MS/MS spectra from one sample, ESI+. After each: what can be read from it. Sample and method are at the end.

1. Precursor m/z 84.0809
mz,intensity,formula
53.0025,2,
55.0546,3,C4H7+
56.0498,37,C3H6N+
56.9651,8,
57.0336,3,
57.0702,3,C4H9+
67.0544,3,C5H7+
69.0581,1,
71.9520,24,
84.0809,100,C5H10N+ precursor
Interpretation: Composition C5H10N+; not identified further. RT 132 s. CE 32.
Chance of each structure: Prolinol, OCC1CCCN1 as [M+H-H2O]+ (0.06); piperidin-3-ol, OC1CCCNC1 as [M+H-H2O]+ (0.06); Tetrahydropyridine, C1=CNCCC1 as [M+H]+ (0.05); not listed (0.83)

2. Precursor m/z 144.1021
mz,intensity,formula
58.0652,5,C3H8N+
71.0492,12,C4H7O+
84.0443,6,C4H6NO+
84.0811,12,C5H10N+
84.9598,16,
85.0284,10,C4H5O2+
98.0601,21,C5H8NO+
98.0967,17,C6H12N+
99.0442,33,C5H7O2+
118.9550,5,
127.0392,8,
129.0787,16,
130.9820,19,
144.1023,100,C7H14NO2+ precursor
Interpretation: Composition C7H14NO2+; not identified further. RT 132 s. CE 32.

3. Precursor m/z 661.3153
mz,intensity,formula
72.0809,92,C4H10N+
84.0444,27,C4H6NO+
84.0808,36,C5H10N+
101.0711,40,C4H9N2O+
129.1024,100,C6H13N2O+
239.1505,43,C11H19N4O2+
240.1346,43,C11H18N3O3+
244.1276,17,C8H16N6O3+•
262.1404,36,C10H20N3O5+
272.1246,21,C11H18N3O5+
372.1884,20,C15H26N5O6+
373.1727,16,C15H25N4O7+
400.1855,19,C18H28N2O8+•
661.3156,97,C26H45N8O12+ precursor
Interpretation: Ion C26H45N8O12+, likely [M+H]+ of C26H44N8O12; structure open. Class: Carboxylic acids and derivatives. RT 133 s. CE 32.
Chance of each structure for C26H44N8O12 [M+H]+: CC(C)C(NC(=O)CNC(=O)C(N)CC(=O)O)C(=O)NC(CCC(N)=O)C(=O)NC(CCCCN)C(=O)NC(CC(=O)O)C(=O)O (in silico) (0.11); not listed (0.89)

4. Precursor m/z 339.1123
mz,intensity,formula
58.0654,5,C3H8N+
60.0811,6,C3H10N+
95.0606,14,C5H7N2+
126.0246,6,
127.0326,29,C5H7N2S+
203.0702,4,C12H11O3+
208.0538,9,C9H10N3OS+
236.0489,100,C10H10N3O2S+
252.0437,4,C10H10N3O3S+
295.1223,96,C13H19N4O2S+
339.1118,20,C14H19N4O4S+ precursor
Interpretation: Ion formula probably C14H19N4O4S+. RT 134 s. CE 32.

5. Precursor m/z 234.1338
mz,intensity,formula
86.0965,15,C5H12N+
96.0449,3,
98.0962,2,C6H12N+
103.0389,3,
128.1072,22,
132.1021,19,C6H14NO2+
152.1071,6,C9H14NO+
158.1179,3,
170.1176,9,C9H16NO2+
174.1125,15,
188.1284,100,C9H18NO3+
198.1127,11,C10H16NO3+
216.1227,2,C10H18NO4+
234.1339,34,C10H20NO5+ precursor
Interpretation: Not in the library, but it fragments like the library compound (CC(C)CC(NCC(O)C(O)CO)C(=O)O) offset by -2.0157 = -H2. (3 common, 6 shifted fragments) So [M+H]+ of C10H19NO5. The scaffold is a hypothesis. RT 141 s. CE 32.

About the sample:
Organism or sample type: Homo sapiens
Acquired on: Thermo Q Exactive HF-X Orbitrap
Material: seminal plasma
Clinical group: low semen quality
Birth outcome: Live birth
Sample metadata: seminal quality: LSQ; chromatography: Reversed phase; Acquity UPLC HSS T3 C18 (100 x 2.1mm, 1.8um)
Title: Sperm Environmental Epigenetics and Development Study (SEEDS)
